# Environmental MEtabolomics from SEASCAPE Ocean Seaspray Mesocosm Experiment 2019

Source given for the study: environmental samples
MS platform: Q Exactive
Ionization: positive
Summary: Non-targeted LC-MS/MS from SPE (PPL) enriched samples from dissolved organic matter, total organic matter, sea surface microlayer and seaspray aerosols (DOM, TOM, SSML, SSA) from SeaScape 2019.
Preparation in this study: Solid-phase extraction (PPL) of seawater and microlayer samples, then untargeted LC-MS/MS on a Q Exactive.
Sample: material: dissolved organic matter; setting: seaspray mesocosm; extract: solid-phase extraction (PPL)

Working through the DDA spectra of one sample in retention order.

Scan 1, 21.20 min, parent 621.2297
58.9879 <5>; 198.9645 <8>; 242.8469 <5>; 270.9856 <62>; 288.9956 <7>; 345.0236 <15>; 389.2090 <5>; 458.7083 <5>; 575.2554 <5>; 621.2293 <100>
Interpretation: Unknown.

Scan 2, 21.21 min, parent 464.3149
158.0962 <19> <C11H12N+>; 278.1535 <27> <C19H20NO+>; 320.1637 <21> <C21H22NO2+>; 320.2005 <19> <C22H26NO+>; 335.2239 <20> <C23H29NO+•>; 352.1903 <100> <C22H26NO3+>; 362.2471 <17> <C25H32NO+>; 377.2707 <14> <C26H35NO+•>; 408.2527 <35> <C26H34NO3+ (loss of C4H8)>; 464.3144 <43> <precursor>
Interpretation: Ion formula C30H42NO3+; adduct and structure open. Estimated probability 0.92.

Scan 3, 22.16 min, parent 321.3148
69.0696 <41> <C5H9+>; 81.0695 <38> <C6H9+>; 83.0852 <58> <C6H11+>; 95.0852 <56> <C7H11+>; 97.1008 <65> <C7H13+>; 109.1009 <43> <C8H13+>; 111.1165 <33> <C8H15+>; 135.1166 <26> <C10H15+>; 303.3042 <35> <C22H39+ (loss of H2O)>; 321.3144 <100> <precursor>
Interpretation: Ion formula C22H41O+; adduct and structure open. Estimated probability 1.00.
